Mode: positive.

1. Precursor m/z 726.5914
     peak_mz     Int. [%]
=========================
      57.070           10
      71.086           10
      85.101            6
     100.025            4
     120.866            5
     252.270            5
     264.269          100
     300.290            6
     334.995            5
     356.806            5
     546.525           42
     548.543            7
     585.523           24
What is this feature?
[M+H]+ of HexCer 18:1;O2/18:1, C42H79NO8 (rule-based lipid annotation).
Peak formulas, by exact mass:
- 57.070 = C4H9+
- 71.086 = C5H11+
- 85.101 = C6H13+
- 252.270 = C17H34N+
- 264.269 = C18H34N+
- 300.290 = C18H38NO2+
- 546.525 = C36H68NO2+
- 585.523 = C39H69O3+

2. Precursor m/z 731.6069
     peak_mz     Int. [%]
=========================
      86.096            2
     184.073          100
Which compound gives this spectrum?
The ion is C41H84N2O6P+. Likely class: Sphingolipids.
Peak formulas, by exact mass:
- 184.073 = C5H15NO4P+

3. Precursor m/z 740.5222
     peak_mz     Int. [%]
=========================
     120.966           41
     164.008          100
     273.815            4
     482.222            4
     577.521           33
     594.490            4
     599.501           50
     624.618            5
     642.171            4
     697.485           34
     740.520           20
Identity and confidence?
Likely formula C39H76NO8P ([M+Na]+, ion C39H76NNaO8P+). Likely class: Glycerophospholipids.
Peak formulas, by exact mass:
- 164.008 = C2H8NNaO4P+
- 577.521 = C37H69O4+
- 599.501 = C37H68NaO4+
- 740.520 = C39H76NNaO8P+ precursor

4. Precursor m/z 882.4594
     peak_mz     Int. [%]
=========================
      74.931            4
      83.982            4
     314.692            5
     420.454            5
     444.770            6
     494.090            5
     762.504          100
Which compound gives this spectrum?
Not annotated.

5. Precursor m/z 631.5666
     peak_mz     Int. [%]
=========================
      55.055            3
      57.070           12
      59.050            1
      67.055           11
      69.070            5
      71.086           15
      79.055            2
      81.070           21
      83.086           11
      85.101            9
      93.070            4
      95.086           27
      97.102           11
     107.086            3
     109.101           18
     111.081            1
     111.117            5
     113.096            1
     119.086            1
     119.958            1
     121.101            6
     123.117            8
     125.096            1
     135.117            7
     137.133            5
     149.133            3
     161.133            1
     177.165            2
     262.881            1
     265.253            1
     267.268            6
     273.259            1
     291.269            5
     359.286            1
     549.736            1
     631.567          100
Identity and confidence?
The ion is C41H75O4+. Likely class: Glycerolipids.
Peak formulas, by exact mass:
- 55.055 = C4H7+
- 57.070 = C4H9+
- 67.055 = C5H7+
- 69.070 = C5H9+
- 71.086 = C5H11+
- 79.055 = C6H7+
- 81.070 = C6H9+
- 83.086 = C6H11+
- 85.101 = C6H13+
- 93.070 = C7H9+
- 95.086 = C7H11+
- 97.102 = C7H13+
- 107.086 = C8H11+
- 109.101 = C8H13+
- 111.081 = C7H11O+
- 111.117 = C8H15+
- 121.101 = C9H13+
- 123.117 = C9H15+
- 125.096 = C8H13O+
- 135.117 = C10H15+
- 137.133 = C10H17+
- 149.133 = C11H17+
- 161.133 = C12H17+
- 265.253 = C18H33O+
- 267.268 = C18H35O+
- 291.269 = C20H35O+
- 631.567 = C41H75O4+ precursor

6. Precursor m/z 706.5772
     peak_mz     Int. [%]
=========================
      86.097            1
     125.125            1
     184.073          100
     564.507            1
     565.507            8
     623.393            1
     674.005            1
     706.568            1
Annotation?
Lipid: PC O-31:0 (C39H80NO7P, [M+H]+).
Peak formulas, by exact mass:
- 184.073 = C5H15NO4P+
- 706.568 = C39H81NO7P+ precursor

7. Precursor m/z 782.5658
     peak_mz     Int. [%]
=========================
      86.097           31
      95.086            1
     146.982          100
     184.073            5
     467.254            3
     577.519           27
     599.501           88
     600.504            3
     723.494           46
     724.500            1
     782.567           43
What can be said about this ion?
The ion is C42H82NNaO8P+. Likely class: Glycerophospholipids.
Peak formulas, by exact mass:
- 86.097 = C5H12N+
- 146.982 = C2H5NaO4P+
- 599.501 = C37H68NaO4+
- 723.494 = C39H73NaO8P+ (loss of C3H9N)
- 782.567 = C42H82NNaO8P+ precursor

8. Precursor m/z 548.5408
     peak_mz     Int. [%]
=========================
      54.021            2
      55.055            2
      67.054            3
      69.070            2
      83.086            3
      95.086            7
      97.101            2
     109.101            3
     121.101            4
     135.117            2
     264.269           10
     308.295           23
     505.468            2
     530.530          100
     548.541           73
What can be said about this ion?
The ion is C36H70NO2+.
Peak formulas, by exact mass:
- 95.086 = C7H11+
- 264.269 = C18H34N+
- 308.295 = C20H38NO+
- 530.530 = C36H68NO+ (loss of H2O)
- 548.541 = C36H70NO2+ precursor

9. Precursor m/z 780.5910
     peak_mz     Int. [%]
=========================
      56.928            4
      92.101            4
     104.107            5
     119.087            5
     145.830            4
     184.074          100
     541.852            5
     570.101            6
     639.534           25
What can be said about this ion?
The ion is C45H83NO7P+. Likely class: Glycerophospholipids.
Peak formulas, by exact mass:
- 104.107 = C5H14NO+
- 119.087 = C9H11+
- 184.074 = C5H15NO4P+

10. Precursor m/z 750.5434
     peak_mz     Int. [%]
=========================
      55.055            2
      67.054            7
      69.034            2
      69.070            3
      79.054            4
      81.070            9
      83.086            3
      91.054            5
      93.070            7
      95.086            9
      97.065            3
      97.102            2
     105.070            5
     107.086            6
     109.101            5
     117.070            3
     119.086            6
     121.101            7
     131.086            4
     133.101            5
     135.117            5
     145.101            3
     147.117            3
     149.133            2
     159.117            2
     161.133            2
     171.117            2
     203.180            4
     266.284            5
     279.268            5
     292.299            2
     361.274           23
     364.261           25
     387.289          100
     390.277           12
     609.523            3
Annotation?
The ion is C43H77NO7P+.
Peak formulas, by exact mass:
- 67.054 = C5H7+
- 79.054 = C6H7+
- 81.070 = C6H9+
- 91.054 = C7H7+
- 93.070 = C7H9+
- 95.086 = C7H11+
- 105.070 = C8H9+
- 107.086 = C8H11+
- 109.101 = C8H13+
- 119.086 = C9H11+
- 121.101 = C9H13+
- 131.086 = C10H11+
- 133.101 = C10H13+
- 135.117 = C10H15+
- 203.180 = C15H23+
- 266.284 = C18H36N+
- 279.268 = C19H35O+
- 361.274 = C23H37O3+
- 364.261 = C18H39NO4P+
- 387.289 = C25H39O3+
- 390.277 = C20H41NO4P+

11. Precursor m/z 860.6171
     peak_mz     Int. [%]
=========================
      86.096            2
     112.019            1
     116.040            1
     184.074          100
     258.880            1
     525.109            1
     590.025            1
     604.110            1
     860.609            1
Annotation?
phosphatidylcholine; PC 42:7; C50H86NO8P; [M+H]+.
Peak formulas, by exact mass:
- 184.074 = C5H15NO4P+
- 860.609 = C50H87NO8P+ precursor

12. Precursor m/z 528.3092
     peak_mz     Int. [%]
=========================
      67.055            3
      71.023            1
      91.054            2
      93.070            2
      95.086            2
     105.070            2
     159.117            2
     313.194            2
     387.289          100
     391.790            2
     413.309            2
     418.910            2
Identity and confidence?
Level 3: LPE 22:5 | C27H46NO7P | [M+H]+.
Peak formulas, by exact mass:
- 387.289 = C25H39O3+

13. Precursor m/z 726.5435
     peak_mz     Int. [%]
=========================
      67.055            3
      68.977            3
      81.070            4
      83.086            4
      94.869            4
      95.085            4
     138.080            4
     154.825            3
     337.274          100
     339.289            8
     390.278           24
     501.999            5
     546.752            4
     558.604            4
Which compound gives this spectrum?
Likely formula C41H76NO7P ([M+H]+, ion C41H77NO7P+). Likely class: Glycerophospholipids.
Peak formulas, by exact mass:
- 81.070 = C6H9+
- 83.086 = C6H11+
- 95.085 = C7H11+
- 337.274 = C21H37O3+
- 339.289 = C21H39O3+

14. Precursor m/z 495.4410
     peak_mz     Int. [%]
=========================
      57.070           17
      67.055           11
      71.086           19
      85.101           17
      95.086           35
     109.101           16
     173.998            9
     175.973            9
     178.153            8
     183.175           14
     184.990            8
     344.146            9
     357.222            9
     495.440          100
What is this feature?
The ion is C31H59O4+. Likely class: Glycerolipids.
Peak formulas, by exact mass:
- 57.070 = C4H9+
- 67.055 = C5H7+
- 71.086 = C5H11+
- 85.101 = C6H13+
- 95.086 = C7H11+
- 109.101 = C8H13+
- 183.175 = C12H23O+
- 495.440 = C31H59O4+ precursor

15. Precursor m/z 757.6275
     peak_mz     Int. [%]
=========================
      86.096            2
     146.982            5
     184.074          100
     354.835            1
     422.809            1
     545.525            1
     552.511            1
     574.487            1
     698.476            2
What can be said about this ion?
Likely formula C43H85N2O6P ([M+H]+, ion C43H86N2O6P+).
Peak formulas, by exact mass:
- 184.074 = C5H15NO4P+

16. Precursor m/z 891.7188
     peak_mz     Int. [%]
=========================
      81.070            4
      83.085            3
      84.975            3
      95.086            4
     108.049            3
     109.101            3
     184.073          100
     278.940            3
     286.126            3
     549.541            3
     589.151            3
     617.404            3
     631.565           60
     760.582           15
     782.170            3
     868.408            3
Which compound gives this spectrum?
Unassigned.

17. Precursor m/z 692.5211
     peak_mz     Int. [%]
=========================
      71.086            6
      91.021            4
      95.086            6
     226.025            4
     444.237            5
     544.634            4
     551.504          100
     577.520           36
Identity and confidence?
Lipid: PE 32:0 (C37H74NO8P, [M+H]+). Only the total of carbons and double bonds is known.
Peak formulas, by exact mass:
- 71.086 = C5H11+
- 95.086 = C7H11+
- 551.504 = C35H67O4+

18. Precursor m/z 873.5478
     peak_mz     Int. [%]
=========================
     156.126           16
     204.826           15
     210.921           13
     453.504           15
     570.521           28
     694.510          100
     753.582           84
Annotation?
No confident match or formula.

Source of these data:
Species: Homo sapiens
Acquired on: Thermo Q Exactive Orbitrap
Sample: strain: 22Rv1; extract: butanol-methanol 1:1; material: prostate cancer cells; genotype: THEM6 knockout 1 (CRISPR); condition: 22rv1_T6_KO1; chromatography: Reversed phase; Acquity CSH C18 (100 x 2.1mm, 1.7um)
Dataset: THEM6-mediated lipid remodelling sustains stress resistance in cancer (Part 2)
